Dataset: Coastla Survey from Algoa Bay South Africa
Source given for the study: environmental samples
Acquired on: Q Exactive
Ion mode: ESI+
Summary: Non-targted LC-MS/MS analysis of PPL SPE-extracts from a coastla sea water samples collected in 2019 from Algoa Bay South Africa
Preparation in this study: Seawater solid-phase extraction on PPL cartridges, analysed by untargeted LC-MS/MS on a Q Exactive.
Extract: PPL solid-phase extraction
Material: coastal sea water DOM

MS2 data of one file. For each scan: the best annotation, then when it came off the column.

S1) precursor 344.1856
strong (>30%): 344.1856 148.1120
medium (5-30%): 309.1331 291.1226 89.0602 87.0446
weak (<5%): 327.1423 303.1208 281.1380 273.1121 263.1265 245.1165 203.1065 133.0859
Best ion formula, uncertain: C20H26NO4+. tR 4.1 min.
Assigned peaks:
- 87.0446 C4H7O2+
- 148.1120 C10H14N+
- 344.1856 precursor

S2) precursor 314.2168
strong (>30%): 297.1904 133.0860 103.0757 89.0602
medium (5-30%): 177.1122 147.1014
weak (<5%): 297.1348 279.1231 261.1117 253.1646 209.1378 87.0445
Ion C13H32NO7+, likely [M+NH4]+ of C13H28O7; structure open. tR 3.6 min.
Chance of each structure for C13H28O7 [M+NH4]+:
- 0.46 hexaethylene glycol monomethyl ether, COCCOCCOCCOCCOCCOCCO
- 0.54 something else
Assigned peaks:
- 89.0602 C4H9O2+
- 103.0757 C5H11O2+
- 133.0860 C6H13O3+
- 147.1014 C7H15O3+

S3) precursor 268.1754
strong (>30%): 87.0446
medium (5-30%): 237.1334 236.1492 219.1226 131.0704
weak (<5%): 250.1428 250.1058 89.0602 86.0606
The ion is C11H26NO6+. tR 3.4 min.
Assigned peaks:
- 87.0446 C4H7O2+
- 131.0704 C6H11O3+
- 219.1226 C10H19O5+ loss of CH7NO
- 236.1492 C10H22NO5+ loss of CH4O
- 237.1334 C10H21O6+ loss of CH5N

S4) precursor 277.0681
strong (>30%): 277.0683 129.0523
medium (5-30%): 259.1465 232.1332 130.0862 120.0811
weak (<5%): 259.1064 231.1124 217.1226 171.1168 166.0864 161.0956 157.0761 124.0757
Ion C12H14NaO6+, likely [M+Na]+ of C12H14O6; structure open. Likely class: Benzene and substituted derivatives. tR 4.4 min.
Chance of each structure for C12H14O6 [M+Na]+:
- 0.51 2-[2-(2-hydroxyethoxy)ethoxycarbonyl]benzoic acid, O=C(O)c1ccccc1C(=O)OCCOCCO
- 0.49 something else
Assigned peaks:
- 129.0523 C4H10NaO3+
- 277.0683 precursor

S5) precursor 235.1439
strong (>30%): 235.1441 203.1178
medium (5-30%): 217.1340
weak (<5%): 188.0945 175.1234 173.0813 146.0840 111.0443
Ion C13H19N2O2+, likely [M+H]+ of C13H18N2O2; structure open. tR 3.5 min.
Assigned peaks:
- 175.1234 C11H15N2+ loss of C2H4O2
- 203.1178 C12H15N2O+ loss of CH4O
- 217.1340 C13H17N2O+ loss of H2O
- 235.1441 precursor

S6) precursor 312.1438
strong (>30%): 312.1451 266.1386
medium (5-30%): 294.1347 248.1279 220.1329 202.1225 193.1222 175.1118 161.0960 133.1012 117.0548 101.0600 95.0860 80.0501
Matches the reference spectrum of 3-Pyrrolidineacetic acid, 2-carboxy-4-[(1Z,3E,5R)-5-carboxy-1-methyl-1,3-hexadien-1-yl]-, (2S,3S,4S)-. Formula C15H21NO6, ion [M+H]+, structure CC(=CC=CC(C)C(=O)O)C1CNC(C(=O)O)C1CC(=O)O. A positional isomer or stereoisomer could give the same spectrum. Compound class: Carboxylic acids and derivatives. tR 3.3 min.
Assigned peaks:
- 80.0501 C5H6N+
- 95.0860 C7H11+
- 133.1012 C10H13+
- 161.0960 C11H13O+
- 175.1118 C12H15O+
- 193.1222 C12H17O2+
- 202.1225 C13H16NO+
- 220.1329 C13H18NO2+ loss of C2H4O4
- 248.1279 C14H18NO3+ loss of CH2O2 + H2O
- 266.1386 C14H20NO4+ loss of CH2O2
- 294.1347 C15H20NO5+ loss of H2O
- 312.1451 precursor

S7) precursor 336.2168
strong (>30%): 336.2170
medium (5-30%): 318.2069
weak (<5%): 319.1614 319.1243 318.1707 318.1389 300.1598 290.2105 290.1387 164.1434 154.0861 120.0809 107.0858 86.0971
The ion is C19H30NO4+. tR 4.3 min.
Assigned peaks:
- 86.0971 C5H12N+
- 107.0858 C8H11+
- 120.0809 C8H10N+
- 154.0861 C8H12NO2+
- 164.1434 C11H18N+
- 318.2069 C19H28NO3+ loss of H2O
- 336.2170 precursor

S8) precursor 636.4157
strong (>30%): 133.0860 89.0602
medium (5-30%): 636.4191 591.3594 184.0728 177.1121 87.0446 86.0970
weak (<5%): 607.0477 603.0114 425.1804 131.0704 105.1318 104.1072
Ion C28H62NO14+, likely [M+NH4]+ of C28H58O14; structure open. Likely class: Organooxygen compounds. tR 4.6 min.
Chance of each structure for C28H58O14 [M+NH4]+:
- 0.19 CCOCCOCCOCCOCCOCCOCCOCCOCCOCCOCCOCCOCCOCCO
- 0.13 OCCOCCOCCOCCOCCOCCOCCCCOCCOCCOCCOCCOCCOCCO (in silico)
- 0.68 something else
Assigned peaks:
- 87.0446 C4H7O2+
- 89.0602 C4H9O2+
- 133.0860 C6H13O3+
- 177.1121 C8H17O4+
- 591.3594 C26H55O14+ loss of C2H7N
- 636.4191 precursor

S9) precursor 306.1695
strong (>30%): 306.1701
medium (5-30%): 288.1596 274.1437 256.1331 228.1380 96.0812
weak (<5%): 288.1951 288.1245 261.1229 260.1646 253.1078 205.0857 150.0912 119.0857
Ion C17H24NO4+, likely [M+H]+ of C17H23NO4; structure open. tR 3.6 min.
Assigned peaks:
- 96.0812 C6H10N+
- 119.0857 C9H11+
- 150.0912 C9H12NO+
- 205.0857 C12H13O3+
- 228.1380 C15H18NO+ loss of C2H6O3
- 256.1331 C16H18NO2+ loss of CH6O2
- 260.1646 C16H22NO2+ loss of CH2O2
- 274.1437 C16H20NO3+ loss of CH4O
- 288.1596 C17H22NO3+ loss of H2O
- 306.1701 precursor

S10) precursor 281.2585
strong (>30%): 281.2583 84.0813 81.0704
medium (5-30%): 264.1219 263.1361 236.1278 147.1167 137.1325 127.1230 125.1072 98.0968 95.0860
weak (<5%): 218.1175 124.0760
The ion is C17H33N2O+. tR 4.0 min.
Assigned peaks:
- 81.0704 C6H9+
- 84.0813 C5H10N+
- 95.0860 C7H11+
- 98.0968 C6H12N+
- 124.0760 C7H10NO+
- 125.1072 C7H13N2+
- 127.1230 C7H15N2+
- 137.1325 C10H17+
- 147.1167 C11H15+
- 281.2583 precursor

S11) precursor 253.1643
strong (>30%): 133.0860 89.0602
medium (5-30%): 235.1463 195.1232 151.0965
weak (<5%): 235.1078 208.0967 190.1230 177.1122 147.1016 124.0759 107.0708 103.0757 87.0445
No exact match. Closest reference: Tetraethyleneglycol monobutyl ether, CCCCOCCOCCOCCOCCO ([M+H]+ 251.1853), shifted by +1.9793 (+O -CH2). (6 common, 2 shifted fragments) That gives C11H24O6 ([M+H]+). The formula is firmer than the structure. tR 3.0 min.
Assigned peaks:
- 87.0445 C4H7O2+
- 89.0602 C4H9O2+
- 103.0757 C5H11O2+
- 107.0708 C4H11O3+
- 133.0860 C6H13O3+
- 147.1016 C7H15O3+
- 151.0965 C6H15O4+
- 177.1122 C8H17O4+ loss of C3H8O2
- 195.1232 C8H19O5+ loss of C3H6O

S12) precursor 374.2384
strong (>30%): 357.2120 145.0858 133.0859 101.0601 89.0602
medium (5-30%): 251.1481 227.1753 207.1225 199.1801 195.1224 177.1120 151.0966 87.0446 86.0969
The ion is C15H36NO9+. Likely class: Glycerolipids. tR 3.0 min.
Assigned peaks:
- 87.0446 C4H7O2+
- 89.0602 C4H9O2+
- 101.0601 C5H9O2+
- 133.0859 C6H13O3+
- 145.0858 C7H13O3+
- 151.0966 C6H15O4+
- 177.1120 C8H17O4+
- 195.1224 C8H19O5+
- 357.2120 C15H33O9+ loss of NH3

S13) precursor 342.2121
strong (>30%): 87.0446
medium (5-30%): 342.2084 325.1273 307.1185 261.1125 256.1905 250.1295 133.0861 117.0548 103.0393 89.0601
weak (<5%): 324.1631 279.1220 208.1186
Ion C14H32NO8+, likely [M+NH4]+ of C14H28O8; structure open. tR 4.0 min.
Assigned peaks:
- 87.0446 C4H7O2+
- 89.0601 C4H9O2+
- 103.0393 C4H7O3+
- 117.0548 C5H9O3+
- 133.0861 C6H13O3+
- 208.1186 C8H18NO5+

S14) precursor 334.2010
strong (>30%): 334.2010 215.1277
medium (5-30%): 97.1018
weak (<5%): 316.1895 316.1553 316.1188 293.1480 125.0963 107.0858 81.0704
The ion is C19H28NO4+. tR 4.2 min.
Assigned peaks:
- 97.1018 C7H13+
- 125.0963 C8H13O+
- 215.1277 C11H19O4+
- 334.2010 precursor

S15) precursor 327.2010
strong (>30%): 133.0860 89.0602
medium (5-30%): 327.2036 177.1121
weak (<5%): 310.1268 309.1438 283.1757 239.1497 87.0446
The ion is C14H31O8+. tR 3.4 min.
Assigned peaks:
- 89.0602 C4H9O2+
- 133.0860 C6H13O3+
- 177.1121 C8H17O4+
- 327.2036 precursor

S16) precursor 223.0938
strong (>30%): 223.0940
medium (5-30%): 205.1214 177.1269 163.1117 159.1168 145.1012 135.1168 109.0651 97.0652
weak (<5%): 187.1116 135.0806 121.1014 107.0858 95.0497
Ion C10H16NaO4+, likely [M+Na]+ of C10H16O4; structure open. tR 4.3 min.
Assigned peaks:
- 95.0497 C6H7O+
- 97.0652 C6H9O+
- 107.0858 C8H11+
- 109.0651 C7H9O+
- 121.1014 C9H13+
- 135.0806 C9H11O+ loss of CH5NaO3
- 223.0940 precursor

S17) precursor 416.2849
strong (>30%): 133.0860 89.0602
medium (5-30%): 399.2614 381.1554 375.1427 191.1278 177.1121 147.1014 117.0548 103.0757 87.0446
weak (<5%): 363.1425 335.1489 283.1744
Ion C18H42NO9+, likely [M+NH4]+ of C18H38O9; structure open. Likely class: Organooxygen compounds. tR 4.4 min.
Assigned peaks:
- 87.0446 C4H7O2+
- 89.0602 C4H9O2+
- 103.0757 C5H11O2+
- 117.0548 C5H9O3+
- 133.0860 C6H13O3+
- 147.1014 C7H15O3+
- 177.1121 C8H17O4+
- 191.1278 C9H19O4+
- 399.2614 C18H39O9+ loss of NH3

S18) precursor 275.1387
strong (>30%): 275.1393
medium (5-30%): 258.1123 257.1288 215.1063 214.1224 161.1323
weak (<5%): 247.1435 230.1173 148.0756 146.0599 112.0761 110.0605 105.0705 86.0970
The ion is C15H19N2O3+. tR 3.8 min.
Assigned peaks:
- 86.0970 C5H12N+
- 105.0705 C8H9+
- 110.0605 C6H8NO+
- 112.0761 C6H10NO+
- 146.0599 C9H8NO+
- 148.0756 C9H10NO+
- 161.1323 C12H17+
- 214.1224 C14H16NO+ loss of CH3NO2
- 215.1063 C14H15O2+ loss of CH4N2O
- 230.1173 C14H16NO2+ loss of CH3NO
- 257.1288 C15H17N2O2+ loss of H2O
- 258.1123 C15H16NO3+ loss of NH3
- 275.1393 precursor

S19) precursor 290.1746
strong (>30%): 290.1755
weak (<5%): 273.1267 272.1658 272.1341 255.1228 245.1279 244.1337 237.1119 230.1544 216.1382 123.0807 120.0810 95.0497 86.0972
The ion is C17H24NO3+. tR 3.0 min.
Assigned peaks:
- 86.0972 C5H12N+
- 95.0497 C6H7O+
- 120.0810 C8H10N+
- 123.0807 C8H11O+
- 216.1382 C14H18NO+ loss of C3H6O2
- 230.1544 C15H20NO+ loss of C2H4O2
- 244.1337 C15H18NO2+ loss of C2H6O
- 272.1658 C17H22NO2+ loss of H2O
- 290.1755 precursor

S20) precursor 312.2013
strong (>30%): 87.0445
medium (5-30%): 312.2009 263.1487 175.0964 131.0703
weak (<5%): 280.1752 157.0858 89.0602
Ion C13H30NO7+, likely [M+NH4]+ of C13H26O7; structure open. Likely class: Organooxygen compounds. tR 3.9 min.
Chance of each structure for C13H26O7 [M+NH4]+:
- 0.18 COCCOCCOCCOCCOCCOC(C)=O
- 0.07 2-methoxy-1,4,7,10,13,16-hexaoxacyclooctadecane, COC1COCCOCCOCCOCCOCCO1
- 0.03 COCCOCCOCCOCCOCCOCC=O
- 0.72 something else
Assigned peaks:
- 87.0445 C4H7O2+
- 89.0602 C4H9O2+
- 131.0703 C6H11O3+
- 263.1487 C12H23O6+ loss of CH7NO
- 280.1752 C12H26NO6+ loss of CH4O
- 312.2009 precursor

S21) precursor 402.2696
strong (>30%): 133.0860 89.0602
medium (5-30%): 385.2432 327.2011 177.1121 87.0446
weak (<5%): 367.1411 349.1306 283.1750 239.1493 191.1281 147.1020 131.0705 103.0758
Ion C17H40NO9+, likely [M+NH4]+ of C17H36O9; structure open. Likely class: Organooxygen compounds. tR 4.0 min.
Assigned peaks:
- 87.0446 C4H7O2+
- 89.0602 C4H9O2+
- 131.0705 C6H11O3+
- 133.0860 C6H13O3+
- 177.1121 C8H17O4+
- 327.2011 C14H31O8+ loss of C3H9NO
- 385.2432 C17H37O9+ loss of NH3

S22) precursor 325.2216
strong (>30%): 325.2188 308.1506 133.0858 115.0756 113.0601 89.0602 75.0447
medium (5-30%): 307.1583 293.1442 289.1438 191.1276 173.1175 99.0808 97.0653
Ion C15H33O7+, likely [M+H]+ of C15H32O7; structure open. tR 4.5 min.
Assigned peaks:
- 75.0447 C3H7O2+
- 89.0602 C4H9O2+
- 97.0653 C6H9O+
- 99.0808 C6H11O+
- 113.0601 C6H9O2+
- 115.0756 C6H11O2+
- 133.0858 C6H13O3+
- 173.1175 C9H17O3+
- 191.1276 C9H19O4+

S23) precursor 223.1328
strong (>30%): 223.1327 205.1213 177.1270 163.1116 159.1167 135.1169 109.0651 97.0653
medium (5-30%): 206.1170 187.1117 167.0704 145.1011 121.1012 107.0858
The ion is C13H19O3+. tR 4.3 min.
Assigned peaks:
- 97.0653 C6H9O+
- 107.0858 C8H11+
- 109.0651 C7H9O+
- 121.1012 C9H13+
- 135.1169 C10H15+ loss of C3H4O3
- 145.1011 C11H13+ loss of C2H6O3
- 159.1167 C12H15+ loss of CH2O2 + H2O
- 163.1116 C11H15O+ loss of C2H4O2
- 167.0704 C9H11O3+ loss of C4H8
- 177.1270 C12H17O+ loss of CH2O2
- 187.1117 C13H15O+ loss of 2 H2O
- 223.1327 precursor

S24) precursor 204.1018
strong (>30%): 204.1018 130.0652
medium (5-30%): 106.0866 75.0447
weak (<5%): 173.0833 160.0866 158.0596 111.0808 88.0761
The ion is C12H14NO2+. tR 4.3 min.
Assigned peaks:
- 75.0447 C3H7O2+
- 130.0652 C9H8N+ loss of C3H6O2
- 204.1018 precursor

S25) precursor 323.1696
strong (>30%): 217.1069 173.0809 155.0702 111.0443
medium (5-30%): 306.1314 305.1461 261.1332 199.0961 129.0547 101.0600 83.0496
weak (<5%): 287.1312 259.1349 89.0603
The ion is C14H27O8+. tR 4.1 min.
Assigned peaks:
- 83.0496 C5H7O+
- 101.0600 C5H9O2+
- 111.0443 C6H7O2+
- 129.0547 C6H9O3+
- 155.0702 C8H11O3+
- 173.0809 C8H13O4+
- 217.1069 C10H17O5+
- 261.1332 C12H21O6+ loss of C2H6O2

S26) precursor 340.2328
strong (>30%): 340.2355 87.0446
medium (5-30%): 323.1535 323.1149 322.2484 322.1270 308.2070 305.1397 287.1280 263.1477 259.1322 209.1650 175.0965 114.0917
The ion is C15H34NO7+. This ion alone may not settle the call. tR 3.9 min.
Assigned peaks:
- 87.0446 C4H7O2+
- 114.0917 C6H12NO+
- 175.0965 C8H15O4+
- 308.2070 C14H30NO6+ loss of CH4O
- 340.2355 precursor

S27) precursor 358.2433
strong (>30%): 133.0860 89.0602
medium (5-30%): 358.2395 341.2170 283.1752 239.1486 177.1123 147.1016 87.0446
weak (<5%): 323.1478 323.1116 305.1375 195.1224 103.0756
Ion C15H36NO8+, likely [M+NH4]+ of C15H32O8; structure open. Likely class: Organooxygen compounds. tR 3.7 min.
Chance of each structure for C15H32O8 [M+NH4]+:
- 0.08 COCCOCCOCCOCCOCCOCCOCCO
- 0.05 OCCCOCCOCCOCCOCCOCCOCCO
- 0.87 something else
Assigned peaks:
- 87.0446 C4H7O2+
- 89.0602 C4H9O2+
- 133.0860 C6H13O3+
- 147.1016 C7H15O3+
- 177.1123 C8H17O4+
- 195.1224 C8H19O5+
- 239.1486 C10H23O6+
- 283.1752 C12H27O7+ loss of C3H9NO
- 341.2170 C15H33O8+ loss of NH3

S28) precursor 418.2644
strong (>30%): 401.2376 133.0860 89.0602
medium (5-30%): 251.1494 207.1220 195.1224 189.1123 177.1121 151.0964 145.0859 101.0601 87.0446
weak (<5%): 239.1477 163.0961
Ion C17H40NO10+, likely [M+NH4]+ of C17H36O10; structure open. Likely class: Glycerolipids. tR 3.3 min.
Chance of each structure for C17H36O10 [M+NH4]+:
- 0.08 OCCOCCOCCOCCOCCOCC(O)COCCOCCO (in silico)
- 0.07 OCCOCCOCCOCCOCC(O)COCCOCCOCCO (in silico)
- 0.85 something else
Assigned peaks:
- 87.0446 C4H7O2+
- 89.0602 C4H9O2+
- 101.0601 C5H9O2+
- 133.0860 C6H13O3+
- 145.0859 C7H13O3+
- 151.0964 C6H15O4+
- 163.0961 C7H15O4+
- 177.1121 C8H17O4+
- 189.1123 C9H17O4+
- 195.1224 C8H19O5+

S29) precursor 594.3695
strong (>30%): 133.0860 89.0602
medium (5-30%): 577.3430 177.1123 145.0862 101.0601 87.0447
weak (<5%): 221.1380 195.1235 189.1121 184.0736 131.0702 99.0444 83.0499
Ion C25H56NO14+, likely [M+NH4]+ of C25H52O14; structure open. Likely class: Glycerolipids. tR 4.2 min.
Chance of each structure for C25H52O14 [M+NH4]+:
- 0.07 OCCOCCOCCOCCOCCOCCOCC(O)COCCOCCOCCOCCOCCO (in silico)
- 0.05 OCCOCCOCCOCCOCCOCCOCCOCCOCCOCCOCCOCC(O)CO (in silico)
- 0.04 COC(O)COCCOCCOCCOCCOCCOCCOCCOCCOCCOCCOCCO
- 0.03 OCCOCCOCCOCCOCCOCCOCCOCC(O)COCCOCCOCCOCCO (in silico)
- 0.81 something else
Assigned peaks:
- 87.0447 C4H7O2+
- 89.0602 C4H9O2+
- 101.0601 C5H9O2+
- 131.0702 C6H11O3+
- 133.0860 C6H13O3+
- 145.0862 C7H13O3+
- 177.1123 C8H17O4+
- 577.3430 C25H53O14+ loss of NH3

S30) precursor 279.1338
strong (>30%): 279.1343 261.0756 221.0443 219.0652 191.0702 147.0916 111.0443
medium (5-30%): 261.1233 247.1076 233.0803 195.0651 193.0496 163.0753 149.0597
The ion is C14H19N2O4+. tR 3.2 min.
Assigned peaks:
- 111.0443 C6H7O2+
- 147.0916 C9H11N2+
- 149.0597 C9H9O2+
- 163.0753 C10H11O2+
- 191.0702 C11H11O3+ loss of C3H8N2O
- 193.0496 C10H9O4+ loss of C4H10N2
- 195.0651 C10H11O4+ loss of C4H8N2
- 219.0652 C12H11O4+ loss of C2H8N2
- 247.1076 C13H15N2O3+ loss of CH4O
- 261.1233 C14H17N2O3+ loss of H2O
- 279.1343 precursor
